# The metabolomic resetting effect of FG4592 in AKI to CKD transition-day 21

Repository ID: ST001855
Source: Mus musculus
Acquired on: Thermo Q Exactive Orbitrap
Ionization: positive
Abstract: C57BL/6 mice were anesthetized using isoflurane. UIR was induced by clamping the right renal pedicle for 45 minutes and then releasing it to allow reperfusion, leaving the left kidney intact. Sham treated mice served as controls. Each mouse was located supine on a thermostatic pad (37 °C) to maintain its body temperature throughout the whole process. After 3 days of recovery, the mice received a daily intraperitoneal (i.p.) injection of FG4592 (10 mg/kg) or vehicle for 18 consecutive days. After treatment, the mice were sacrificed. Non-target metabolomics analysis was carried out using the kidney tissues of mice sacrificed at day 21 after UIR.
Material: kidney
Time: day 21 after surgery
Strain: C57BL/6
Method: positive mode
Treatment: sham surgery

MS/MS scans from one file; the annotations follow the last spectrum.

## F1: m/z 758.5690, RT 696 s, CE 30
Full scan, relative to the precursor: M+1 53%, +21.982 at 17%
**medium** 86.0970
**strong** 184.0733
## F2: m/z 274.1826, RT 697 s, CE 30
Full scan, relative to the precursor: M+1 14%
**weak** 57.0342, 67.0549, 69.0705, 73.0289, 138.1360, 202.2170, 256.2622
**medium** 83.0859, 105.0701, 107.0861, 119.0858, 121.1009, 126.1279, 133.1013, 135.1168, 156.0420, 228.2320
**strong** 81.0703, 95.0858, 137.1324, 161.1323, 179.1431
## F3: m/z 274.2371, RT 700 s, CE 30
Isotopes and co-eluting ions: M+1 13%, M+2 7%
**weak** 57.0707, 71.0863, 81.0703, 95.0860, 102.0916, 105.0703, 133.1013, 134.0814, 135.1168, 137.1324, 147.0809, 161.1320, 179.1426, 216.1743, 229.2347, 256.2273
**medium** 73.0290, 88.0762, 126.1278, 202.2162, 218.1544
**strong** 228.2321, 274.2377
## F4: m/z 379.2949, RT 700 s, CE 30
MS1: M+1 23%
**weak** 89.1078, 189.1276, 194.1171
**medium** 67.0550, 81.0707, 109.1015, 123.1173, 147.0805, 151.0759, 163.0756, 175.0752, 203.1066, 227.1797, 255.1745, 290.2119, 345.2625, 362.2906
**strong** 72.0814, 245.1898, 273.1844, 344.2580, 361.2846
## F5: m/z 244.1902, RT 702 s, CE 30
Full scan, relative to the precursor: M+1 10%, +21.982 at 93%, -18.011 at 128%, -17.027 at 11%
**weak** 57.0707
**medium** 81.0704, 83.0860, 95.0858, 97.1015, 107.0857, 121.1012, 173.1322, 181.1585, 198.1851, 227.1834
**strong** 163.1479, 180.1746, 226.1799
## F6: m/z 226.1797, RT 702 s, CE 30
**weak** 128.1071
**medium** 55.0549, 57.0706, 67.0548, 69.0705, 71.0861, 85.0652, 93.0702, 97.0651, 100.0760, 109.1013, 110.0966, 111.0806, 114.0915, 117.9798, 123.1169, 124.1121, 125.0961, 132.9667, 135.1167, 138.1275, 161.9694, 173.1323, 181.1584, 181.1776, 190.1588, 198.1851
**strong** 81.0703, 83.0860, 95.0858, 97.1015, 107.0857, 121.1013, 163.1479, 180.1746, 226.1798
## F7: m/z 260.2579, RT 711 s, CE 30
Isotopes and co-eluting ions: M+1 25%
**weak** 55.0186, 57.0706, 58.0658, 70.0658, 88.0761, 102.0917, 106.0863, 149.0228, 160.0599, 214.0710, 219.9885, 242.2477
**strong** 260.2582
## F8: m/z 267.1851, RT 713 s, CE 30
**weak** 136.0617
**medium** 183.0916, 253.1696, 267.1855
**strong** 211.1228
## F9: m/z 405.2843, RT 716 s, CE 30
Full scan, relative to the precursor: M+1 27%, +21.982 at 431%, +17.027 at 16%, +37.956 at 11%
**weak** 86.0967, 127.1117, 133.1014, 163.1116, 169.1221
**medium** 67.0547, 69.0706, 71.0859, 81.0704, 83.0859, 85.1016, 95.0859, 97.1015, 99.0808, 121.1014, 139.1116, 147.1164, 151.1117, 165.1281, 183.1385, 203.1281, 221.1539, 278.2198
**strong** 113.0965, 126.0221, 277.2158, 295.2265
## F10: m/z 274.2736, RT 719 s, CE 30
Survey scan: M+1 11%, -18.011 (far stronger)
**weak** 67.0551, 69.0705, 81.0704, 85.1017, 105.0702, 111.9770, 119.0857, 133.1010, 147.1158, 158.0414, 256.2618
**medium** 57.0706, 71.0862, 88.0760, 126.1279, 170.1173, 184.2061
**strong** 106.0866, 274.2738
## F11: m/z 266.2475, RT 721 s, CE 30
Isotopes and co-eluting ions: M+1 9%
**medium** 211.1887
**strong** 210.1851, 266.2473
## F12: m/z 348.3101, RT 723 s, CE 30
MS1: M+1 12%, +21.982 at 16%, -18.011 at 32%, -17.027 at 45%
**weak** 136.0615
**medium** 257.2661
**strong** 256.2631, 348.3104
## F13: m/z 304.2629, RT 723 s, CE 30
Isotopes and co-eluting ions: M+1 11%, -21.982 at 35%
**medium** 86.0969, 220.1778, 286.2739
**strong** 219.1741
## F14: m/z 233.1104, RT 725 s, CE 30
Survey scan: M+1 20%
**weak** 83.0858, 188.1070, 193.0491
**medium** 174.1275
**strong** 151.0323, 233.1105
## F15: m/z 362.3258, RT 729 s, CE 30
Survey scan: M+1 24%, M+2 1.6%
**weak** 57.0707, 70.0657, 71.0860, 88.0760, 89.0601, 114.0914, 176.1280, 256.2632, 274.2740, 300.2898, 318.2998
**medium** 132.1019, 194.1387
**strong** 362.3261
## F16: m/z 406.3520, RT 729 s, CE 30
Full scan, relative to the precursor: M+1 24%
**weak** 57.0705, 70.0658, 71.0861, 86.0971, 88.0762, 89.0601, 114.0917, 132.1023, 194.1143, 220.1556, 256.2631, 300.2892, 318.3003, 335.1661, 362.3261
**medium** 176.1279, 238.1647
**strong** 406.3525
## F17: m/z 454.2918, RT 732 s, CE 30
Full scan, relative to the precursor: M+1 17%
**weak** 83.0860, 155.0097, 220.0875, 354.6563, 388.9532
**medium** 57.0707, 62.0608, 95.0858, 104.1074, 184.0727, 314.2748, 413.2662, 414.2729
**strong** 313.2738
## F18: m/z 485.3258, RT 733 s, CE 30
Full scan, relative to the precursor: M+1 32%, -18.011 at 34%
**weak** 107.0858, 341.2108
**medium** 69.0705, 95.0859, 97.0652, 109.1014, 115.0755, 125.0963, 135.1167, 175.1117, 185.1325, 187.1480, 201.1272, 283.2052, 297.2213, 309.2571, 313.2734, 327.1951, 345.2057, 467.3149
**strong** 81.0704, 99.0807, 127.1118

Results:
F1 (758.5690): C42H81NO8P+; most likely C42H80NO8P as [M+H]+. No structure assigned. Likely class: Glycerophospholipids.
Annotated peaks: 184.0733: C5H15NO4P+ | 86.0970: C5H12N+
F2 (274.1826): Ion formula C14H28NO2S+; adduct and structure open.
Annotated peaks: 202.2170: C12H28NO+ loss of C2OS | 179.1431: C12H19O+ loss of C2H9NOS | 161.1323: C12H17+ | 137.1324: C10H17+ | 135.1168: C10H15+ | 133.1013: C10H13+ | 126.1279: C8H16N+ | 121.1009: C9H13+ | 119.0858: C9H11+ | 107.0861: C8H11+ | 105.0701: C8H9+ | 95.0858: C7H11+ | 83.0859: C6H11+ | 81.0703: C6H9+ | 73.0289: C3H5O2+ | 69.0705: C5H9+ | 67.0549: C5H7+ | 57.0342: C3H5O+
F3 (274.2371): Ion formula C15H32NO3+; adduct and structure open.
Annotated peaks: 274.2377: C15H32NO3+ (precursor) | 256.2273: C15H30NO2+ loss of H2O | 228.2321: C14H30NO+ loss of CH2O2 | 202.2162: C12H28NO+ loss of C3H4O2 | 179.1426: C12H19O+ loss of C3H13NO2 | 161.1320: C12H17+ | 137.1324: C10H17+ | 135.1168: C10H15+ | 134.0814: C5H12NO3+ | 133.1013: C10H13+ | 126.1278: C8H16N+ | 105.0703: C8H9+ | 102.0916: C5H12NO+ | 95.0860: C7H11+ | 88.0762: C4H10NO+ | 81.0703: C6H9+ | 73.0290: C3H5O2+ | 71.0863: C5H11+ | 57.0707: C4H9+
F4 (379.2949): C22H39N2O3+; most likely C22H38N2O3 as [M+H]+. No structure assigned.
Annotated peaks: 361.2846: C22H37N2O2+ loss of H2O | 344.2580: C22H34NO2+ loss of H2O + NH3 | 290.2119: C18H28NO2+ loss of C4H11NO | 245.1898: C17H25O+ | 203.1066: C13H15O2+ | 194.1171: C11H16NO2+ | 189.1276: C13H17O+ | 175.0752: C11H11O2+ | 163.0756: C10H11O2+ | 151.0759: C9H11O2+ | 147.0805: C10H11O+ | 123.1173: C9H15+ | 109.1015: C8H13+ | 89.1078: C4H13N2+ | 81.0707: C6H9+ | 72.0814: C4H10N+ | 67.0550: C5H7+
F5 (244.1902): C13H26NO3+; most likely C13H25NO3 as [M+H]+. No structure assigned.
Annotated peaks: 226.1799: C13H24NO2+ loss of H2O | 198.1851: C12H24NO+ loss of CH2O2 | 181.1585: C12H21O+ loss of CH5NO2 | 180.1746: C12H22N+ loss of CH2O2 + H2O | 173.1322: C13H17+ loss of H9NO3 | 163.1479: C12H19+ loss of CH7NO3 | 121.1012: C9H13+ | 107.0857: C8H11+ | 97.1015: C7H13+ | 95.0858: C7H11+ | 83.0860: C6H11+ | 81.0704: C6H9+ | 57.0707: C4H9+
Ranked candidates for C13H25NO3 [M+H]+: 21% 13-amino-13-oxotridecanoic acid, NC(=O)CCCCCCCCCCCC(=O)O (in silico) | 79% something else
F6 (226.1797): Ion formula C13H24NO2+; adduct and structure open.
Annotated peaks: 226.1798: C13H24NO2+ (precursor) | 198.1851: C12H24NO+ loss of CO | 190.1588: C13H20N+ loss of 2 H2O | 181.1584: C12H21O+ loss of CH3NO | 180.1746: C12H22N+ loss of CH2O2 | 173.1323: C13H17+ loss of 2 H2O + NH3 | 163.1479: C12H19+ loss of CH5NO2 | 138.1275: C9H16N+ loss of C4H8O2 | 135.1167: C10H15+ loss of C3H9NO2 | 128.1071: C7H14NO+ loss of C6H10O | 125.0961: C8H13O+ | 124.1121: C8H14N+ | 123.1169: C9H15+ | 121.1013: C9H13+ | 114.0915: C6H12NO+ | 111.0806: C7H11O+ | 110.0966: C7H12N+ | 109.1013: C8H13+ | 107.0857: C8H11+ | 100.0760: C5H10NO+ | 97.1015: C7H13+ | 97.0651: C6H9O+ | 95.0858: C7H11+ | 93.0702: C7H9+ | 85.0652: C5H9O+ | 83.0860: C6H11+ | 81.0703: C6H9+ | 71.0861: C5H11+ | 69.0705: C5H9+ | 67.0548: C5H7+ | 57.0706: C4H9+ | 55.0549: C4H7+
Ranked candidates: 9% 13-amino-13-oxotridecanoic acid, NC(=O)CCCCCCCCCCCC(=O)O as [M+H-H2O]+ (in silico) | 3% azacyclotetradecane-2,14-dione, O=C1CCCCCCCCCCCC(=O)N1 as [M+H]+ | 3% 12-(methylamino)-12-oxododecanoic acid, CNC(=O)CCCCCCCCCCC(=O)O as [M+H-H2O]+ | 85% something else
F7 (260.2579): Ion formula C15H34NO2+; adduct and structure open.
Annotated peaks: 260.2582: C15H34NO2+ (precursor) | 242.2477: C15H32NO+ loss of H2O | 57.0706: C4H9+ | 55.0186: C3H3O+
F8 (267.1851): C18H23N2+; most likely C18H22N2 as [M+H]+. No structure assigned.
Annotated peaks: 267.1855: C18H23N2+ (precursor) | 253.1696: C17H21N2+ loss of CH2 | 211.1228: C14H15N2+ loss of C4H8 | 183.0916: C12H11N2+ loss of C6H12
Ranked candidates for C18H22N2 [M+H]+: 14% 2,2,4-trimethyl-N-phenyl-3,4-dihydro-1H-quinolin-6-amine, CC1CC(C)(C)Nc2ccc(Nc3ccccc3)cc21 | 86% something else
F9 (405.2843): C21H41O7+; most likely C21H40O7 as [M+H]+. No structure assigned.
Annotated peaks: 295.2265: C18H31O3+ | 277.2158: C18H29O2+ | 221.1539: C14H21O2+ | 203.1281: C10H19O4+ | 183.1385: C11H19O2+ | 169.1221: C10H17O2+ | 165.1281: C11H17O+ | 163.1116: C11H15O+ | 151.1117: C10H15O+ | 147.1164: C11H15+ | 139.1116: C9H15O+ | 133.1014: C10H13+ | 127.1117: C8H15O+ | 121.1014: C9H13+ | 113.0965: C7H13O+ | 99.0808: C6H11O+ | 97.1015: C7H13+ | 95.0859: C7H11+ | 85.1016: C6H13+ | 83.0859: C6H11+ | 81.0704: C6H9+ | 71.0859: C5H11+ | 69.0706: C5H9+ | 67.0547: C5H7+
F10 (274.2736): Ion formula C16H36NO2+; adduct and structure open. Likely class: Fatty Acyls.
Annotated peaks: 274.2738: C16H36NO2+ (precursor) | 184.2061: C12H26N+ loss of C4H10O2 | 85.1017: C6H13+ | 81.0704: C6H9+ | 71.0862: C5H11+ | 69.0705: C5H9+ | 67.0551: C5H7+ | 57.0706: C4H9+
F11 (266.2475): Ion formula C17H32NO+; adduct and structure open.
Annotated peaks: 266.2473: C17H32NO+ (precursor) | 210.1851: C13H24NO+ loss of C4H8
F12 (348.3101): Ion formula C19H42NO4+; adduct and structure open.
Annotated peaks: 348.3104: C19H42NO4+ (precursor) | 256.2631: C16H34NO+ loss of C3H8O3 | 136.0615: C4H10NO4+
F13 (304.2629): C20H34NO+; most likely C20H33NO as [M+H]+. No structure assigned.
Annotated peaks: 219.1741: C15H23O+ loss of C5H11N | 86.0969: C5H12N+
Ranked candidates for C20H33NO [M+H]+: 30% 2,6-ditert-butyl-4-(piperidin-1-ylmethyl)phenol, CC(C)(C)c1cc(CN2CCCCC2)cc(C(C)(C)C)c1O | 9% 2,4-ditert-butyl-6-(piperidin-1-ylmethyl)phenol, CC(C)(C)c1cc(CN2CCCCC2)c(O)c(C(C)(C)C)c1 | 4% CC(C)(C)CC(C)(C)c1ccc(O)c(CN2CCCCC2)c1 | 57% something else
F14 (233.1104): C13H17N2S+; most likely C13H16N2S as [M+H]+. No structure assigned.
Annotated peaks: 233.1105: C13H17N2S+ (precursor) | 174.1275: C12H16N+ loss of CHNS | 151.0323: C7H7N2S+ loss of C6H10 | 83.0858: C6H11+
Ranked candidates for C13H16N2S [M+H]+: 30% N-Cyclohexyl-1,3-benzothiazol-2-amine, c1ccc2sc(NC3CCCCC3)nc2c1 | 70% something else
F15 (362.3258): Ion formula C20H44NO4+; adduct and structure open.
Annotated peaks: 362.3261: C20H44NO4+ (precursor) | 318.2998: C18H40NO3+ loss of C2H4O | 300.2898: C18H38NO2+ loss of C2H6O2 | 274.2740: C16H36NO2+ loss of C4H8O2 | 256.2632: C16H34NO+ | 194.1387: C8H20NO4+ | 176.1280: C8H18NO3+ | 132.1019: C6H14NO2+ | 114.0914: C6H12NO+ | 88.0760: C4H10NO+ | 71.0860: C5H11+ | 70.0657: C4H8N+ | 57.0707: C4H9+
F16 (406.3520): Ion formula C22H48NO5+; adduct and structure open. Likely class: Organonitrogen compounds.
Annotated peaks: 406.3525: C22H48NO5+ (precursor) | 362.3261: C20H44NO4+ loss of C2H4O | 318.3003: C18H40NO3+ loss of C4H8O2 | 300.2892: C18H38NO2+ | 256.2631: C16H34NO+ | 238.1647: C10H24NO5+ | 220.1556: C10H22NO4+ | 176.1279: C8H18NO3+ | 132.1023: C6H14NO2+ | 114.0917: C6H12NO+ | 88.0762: C4H10NO+ | 86.0971: C5H12N+ | 71.0861: C5H11+ | 70.0658: C4H8N+ | 57.0705: C4H9+
F17 (454.2918): Ion formula C21H45NO7P+; adduct and structure open.
Annotated peaks: 413.2662: C19H42O7P+ loss of C2H3N | 313.2738: C19H37O3+ | 184.0727: C5H15NO4P+ | 155.0097: C3H8O5P+ | 104.1074: C5H14NO+ | 95.0858: C7H11+ | 83.0860: C6H11+ | 62.0608: C2H8NO+ | 57.0707: C4H9+
F18 (485.3258): Ion formula C30H45O5+; adduct and structure open.
Annotated peaks: 467.3149: C30H43O4+ loss of H2O | 345.2057: C21H29O4+ | 341.2108: C22H29O3+ | 327.1951: C21H27O3+ | 313.2734: C19H37O3+ | 309.2571: C23H33+ | 297.2213: C21H29O+ | 283.2052: C20H27O+ | 201.1272: C14H17O+ | 187.1480: C14H19+ | 185.1325: C14H17+ | 175.1117: C12H15O+ | 135.1167: C10H15+ | 127.1118: C8H15O+ | 125.0963: C8H13O+ | 115.0755: C6H11O2+ | 109.1014: C8H13+ | 107.0858: C8H11+ | 99.0807: C6H11O+ | 97.0652: C6H9O+ | 95.0859: C7H11+ | 81.0704: C6H9+ | 69.0705: C5H9+
